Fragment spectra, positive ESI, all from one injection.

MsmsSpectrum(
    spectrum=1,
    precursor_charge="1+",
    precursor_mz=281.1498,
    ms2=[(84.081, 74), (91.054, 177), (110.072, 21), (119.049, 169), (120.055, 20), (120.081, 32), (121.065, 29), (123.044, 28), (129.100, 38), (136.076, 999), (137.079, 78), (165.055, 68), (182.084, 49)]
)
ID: [M+H]+ of C14H20N2O4. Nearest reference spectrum Tyrosyl-Valine, CC(C)C(NC(=O)C(N)Cc1ccc(O)cc1)C(=O)O; the fit is partial, so an isomer is as likely. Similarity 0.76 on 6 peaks. RT 83 s.
Peaks: 136.076 C8H10NO+; 121.065 C8H9O+; 120.081 C8H10N+; 119.049 C8H7O+; 91.054 C7H7+; 84.081 C5H10N+

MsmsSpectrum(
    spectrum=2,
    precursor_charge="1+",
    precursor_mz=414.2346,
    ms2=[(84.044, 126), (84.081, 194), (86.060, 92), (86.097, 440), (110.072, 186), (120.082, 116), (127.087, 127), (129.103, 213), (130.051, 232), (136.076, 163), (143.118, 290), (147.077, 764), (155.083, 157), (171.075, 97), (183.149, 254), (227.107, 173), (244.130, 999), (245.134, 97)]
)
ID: C18H32N5O6+; most likely C18H31N5O6 as [M+H]+. No structure assigned. Class: Polypeptides. RT 138 s.
Peaks: 244.130 C10H18N3O4+; 227.107 C15H15O2+; 183.149 C10H19N2O+; 147.077 C5H11N2O3+; 143.118 C7H15N2O+; 136.076 C8H10NO+; 129.103 C6H13N2O+; 127.087 C6H11N2O+; 110.072 C5H8N3+; 86.097 C5H12N+; 86.060 C4H8NO+; 84.081 C5H10N+; 84.044 C4H6NO+

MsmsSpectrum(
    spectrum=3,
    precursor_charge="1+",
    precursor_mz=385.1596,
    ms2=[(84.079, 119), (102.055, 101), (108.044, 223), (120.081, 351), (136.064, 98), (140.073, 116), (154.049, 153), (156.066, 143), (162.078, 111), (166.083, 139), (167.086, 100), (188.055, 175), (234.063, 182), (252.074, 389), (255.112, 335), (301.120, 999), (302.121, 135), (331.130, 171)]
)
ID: C17H25N2O8+; most likely C17H24N2O8 as [M+H]+. No structure assigned. RT 109 s.
Peaks: 331.130 C17H19N2O5+ (3 H2O lost); 301.120 C16H17N2O4+ (CH8O4 lost); 255.112 C15H15N2O2+; 252.074 C11H12N2O5+•; 234.063 C11H10N2O4+•; 188.055 C7H10NO5+; 167.086 C13H11+; 156.066 C7H10NO3+; 120.081 C8H10N+; 108.044 C6H6NO+; 102.055 C4H8NO2+
Structure candidates for C17H24N2O8 [M+H]+, most likely first: O=C(CNCC(=O)C(O)C(O)C(O)CO)NC(Cc1ccccc1)C(=O)O (in silico) (0.07); O=C(CNCC1(O)OC(CO)C(O)C1O)NC(Cc1ccccc1)C(=O)O (in silico) (0.06); not listed (0.87)

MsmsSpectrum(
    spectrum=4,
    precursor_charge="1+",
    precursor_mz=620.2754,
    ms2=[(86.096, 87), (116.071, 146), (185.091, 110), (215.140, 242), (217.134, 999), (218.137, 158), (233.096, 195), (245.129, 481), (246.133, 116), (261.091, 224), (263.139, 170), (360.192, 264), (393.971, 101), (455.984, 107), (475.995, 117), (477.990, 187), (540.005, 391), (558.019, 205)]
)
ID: C29H42N5O8S+; most likely C29H41N5O8S as [M+H]+. No structure assigned. Class: Polypeptides. RT 164 s.
Peaks: 263.139 C14H19N2O3+; 245.129 C14H17N2O2+; 217.134 C13H17N2O+; 215.140 C10H19N2O3+; 185.091 C6H11N5O2+•; 116.071 C5H10NO2+; 86.096 C5H12N+
Structure candidates for C29H41N5O8S [M+H]+, most likely first: CSCCC(NC(=O)C(N)CCC(=O)O)C(=O)N1CCCC1C(=O)NC(Cc1ccccc1)C(=O)N1CCCC1C(=O)O (in silico) (0.23); not listed (0.77)

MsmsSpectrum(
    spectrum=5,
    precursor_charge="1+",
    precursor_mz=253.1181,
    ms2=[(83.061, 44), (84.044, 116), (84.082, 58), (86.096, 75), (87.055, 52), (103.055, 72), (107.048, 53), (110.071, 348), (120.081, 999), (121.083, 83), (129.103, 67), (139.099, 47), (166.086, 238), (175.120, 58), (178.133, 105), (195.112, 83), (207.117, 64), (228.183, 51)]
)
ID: C12H17N2O4+; most likely C12H16N2O4 as [M+H]+. No structure assigned. RT 96 s.
Peaks: 195.112 C10H15N2O2+ (C2H2O2 lost); 166.086 C9H12NO2+ (C3H5NO2 lost); 129.103 C6H13N2O+; 120.081 C8H10N+; 107.048 C7H7O+; 103.055 C8H7+; 87.055 C3H7N2O+; 86.096 C5H12N+; 84.082 C5H10N+; 84.044 C4H6NO+; 83.061 C4H7N2+
Structure candidates for C12H16N2O4 [M+H]+, most likely first: Ser-phe, NC(CO)C(=O)NC(Cc1ccccc1)C(=O)O (0.15); H-Phe-Ser-OH, NC(Cc1ccccc1)C(=O)NC(CO)C(=O)O (0.04); not listed (0.81)

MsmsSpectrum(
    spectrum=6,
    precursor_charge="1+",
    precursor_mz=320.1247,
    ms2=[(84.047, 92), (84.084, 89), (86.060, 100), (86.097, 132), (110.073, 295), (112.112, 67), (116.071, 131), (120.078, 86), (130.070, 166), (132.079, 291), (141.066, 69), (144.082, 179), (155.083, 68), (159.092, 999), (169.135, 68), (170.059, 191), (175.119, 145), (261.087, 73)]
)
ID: C15H18N3O5+; most likely C15H17N3O5 as [M+H]+. No structure assigned. Class: Carboxylic acids and derivatives. RT 98 s.
Peaks: 261.087 C13H13N2O4+ (C2H5NO lost); 159.092 C10H11N2+; 144.082 C10H10N+; 141.066 C6H9N2O2+; 116.071 C5H10NO2+; 112.112 C7H14N+; 86.097 C5H12N+; 86.060 C4H8NO+
Structure candidates for C15H17N3O5 [M+H]+, most likely first: Tryptophyl-Aspartate, NC(Cc1c[nH]c2ccccc12)C(=O)NC(CC(=O)O)C(=O)O (0.38); aspartyltryptophan, NC(CC(=O)O)C(=O)NC(Cc1c[nH]c2ccccc12)C(=O)O (0.04); not listed (0.58)

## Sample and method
Source given for the study: multiple bacteria species
MS platform: maXis
Sample: method: polar C18 reverse phase, positive ESI, maXis Q-ToF; material: bacterial culture; medium: reinforced clostridial medium with bile salts; strain: Bacteroides sp. D2; extract: methanol; time: 72 h anaerobic incubation
Project: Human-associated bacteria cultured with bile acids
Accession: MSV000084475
